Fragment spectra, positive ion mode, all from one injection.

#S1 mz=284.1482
105.0694 999 C8H9+ (C6H13NO5 lost)
106.0724 59
134.0959 272 C9H12N+ (C5H10O5 lost)
181.0737 62
248.1274 199 C14H18NO3+ (2 H2O lost)
255.0414 72
261.0594 94
266.1387 680 C14H20NO4+ (H2O lost)
267.1436 96
273.0481 62
Call: C14H22NO5+; most likely C14H21NO5 as [M+H]+. No structure assigned. RT 0.7 min.

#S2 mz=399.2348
84.0451 60 C4H6NO+
86.0965 129 C5H12N+
116.0702 265 C5H10NO2+
129.0650 153 C5H9N2O2+
158.0921 420 C6H12N3O2+
175.1180 300 C6H15N4O2+
197.1276 723 C10H17N2O2+
198.1316 87
271.1781 69
399.2349 999 precursor
Call: C17H31N6O5+; most likely C17H30N6O5 as [M+H]+. No structure assigned. RT 0.9 min.
Ranked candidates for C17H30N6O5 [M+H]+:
  CC(C)CC(NC(=O)C1CCC(=O)N1)C(=O)NC(CCCN=C(N)N)C(=O)O: 45%
  Pyroglutamylisoleucylarginine, CCC(C)C(NC(=O)C1CCC(=O)N1)C(=O)NC(CCCN=C(N)N)C(=O)O: 12%
  other: 43%

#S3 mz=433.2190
112.0873 158 C5H10N3+
120.0805 244 C8H10N+
166.0859 155 C9H12NO2+
181.0981 137
209.0916 375 C10H13N2O3+
251.1134 156 C11H15N4O3+ (C9H14N2O2 lost)
268.1406 160 C11H18N5O3+ (C9H11NO2 lost)
286.1505 999 C11H20N5O4+ (C9H9NO lost)
287.1540 185
433.2191 985 precursor
Call: C20H29N6O5+; most likely C20H28N6O5 as [M+H]+. No structure assigned. RT 2.8 min.
Ranked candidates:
  N=C(N)NCCCC(NC(=O)C1CCC(=O)N1)C(=O)NC(Cc1ccccc1)C(=O)O as [M+H]+ (in silico): 14%
  Glu-Arg-Phe, NC(N)=NCCCC(NC(=O)C(N)CCC(=O)O)C(=O)NC(Cc1ccccc1)C(=O)O as [M+H-H2O]+: 4%
  other: 82%

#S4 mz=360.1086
117.0342 62
135.0434 151 C8H7O2+
145.0266 131
163.0381 999 C9H7O3+ (C9H11NO4 lost)
164.0414 122
Call: Level 2: 3-(3,4-dihydroxyphenyl)-2-[[(E)-3-(3,4-dihydroxyphenyl)prop-2-enoyl]amino]propanoic acid | C18H17NO7 | [M+H]+ | N(C(=O)CCc1ccc(O)c(O)c1)=C(Cc1ccc(O)c(O)c1)C(=O)O Alternative with the same formula: Clovamide (O=C(C=Cc1ccc(O)c(O)c1)NC(Cc1ccc(O)c(O)c1)C(=O)O). RT 3.4 min.

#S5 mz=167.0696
65.0405 427
93.0339 999 C6H5O+ (C3H6O2 lost)
94.0372 55
110.0349 53
111.0435 490 C6H7O2+ (C3H4O lost)
Call: [M+H]+, C9H10O3, CCOc1cc(C=O)ccc1O, 3-Ethoxy-4-hydroxybenzaldehyde [level 2] No standard was run, so an isomer is possible. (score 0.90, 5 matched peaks). RT 3.8 min.

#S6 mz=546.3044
86.0976 111
115.0865 44 C5H11N2O+
240.1456 111 C10H18N5O2+
251.1152 96
268.1409 300
286.1524 74
353.2285 58 C16H29N6O3+ (C10H11NO3 lost)
399.2360 265
400.2402 51
546.3041 999 precursor
Call: C26H40N7O6+; most likely C26H39N7O6 as [M+H]+. No structure assigned. RT 3.8 min.
Ranked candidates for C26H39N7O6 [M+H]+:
  CC(C)CC(NC(=O)C(CCCNC(=N)N)NC(=O)C1CCC(=O)N1)C(=O)NC(Cc1ccccc1)C(=O)O (in silico): 9%
  CCC(C)C(NC(=O)C(CCCNC(=N)N)NC(=O)C1CCC(=O)N1)C(=O)NC(Cc1ccccc1)C(=O)O (in silico): 8%
  other: 83%

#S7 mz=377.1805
81.0352 74
85.0291 292 C4H5O2+
97.0291 78 C5H5O2+
99.0441 310 C5H7O2+
103.0395 370 C4H7O3+
109.0285 266 C6H5O2+
127.0383 999 C6H7O3+
128.0426 66
169.0175 59
187.0597 55 C8H11O5+ (C9H18O4 lost)
Call: Composition C17H29O9+; not identified further. RT 3.9 min.
Ranked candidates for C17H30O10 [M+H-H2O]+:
  CCCC(C)OC1OC(COC(=O)CC(C)(O)CC(=O)O)C(O)C(O)C1O: 11%
  other: 89%

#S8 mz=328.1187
119.0490 148 C8H7O+
147.0430 999 C9H7O2+ (C9H11NO3 lost)
148.0479 111
Call: C18H17NO5, seen as [M+H]+. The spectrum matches N-Coumaroyltyrosine, O=C(O)C(Cc1ccc(O)cc1)N=C(O)C=Cc1ccc(O)cc1 (MSI level 2). Could also be O=C(CCc1ccc(O)cc1)N=C(Cc1ccc(O)cc1)C(=O)O. RT 4.0 min.

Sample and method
Source given for the study: food metagenome
MS platform: maXis
Study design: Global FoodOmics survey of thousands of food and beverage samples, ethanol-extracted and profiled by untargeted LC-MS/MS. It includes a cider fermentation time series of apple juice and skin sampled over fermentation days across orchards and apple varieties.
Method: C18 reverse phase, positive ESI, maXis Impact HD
Extract: ethanol-water
Material: food
Dataset: GFOP - Food - Plate1-26;28
MassIVE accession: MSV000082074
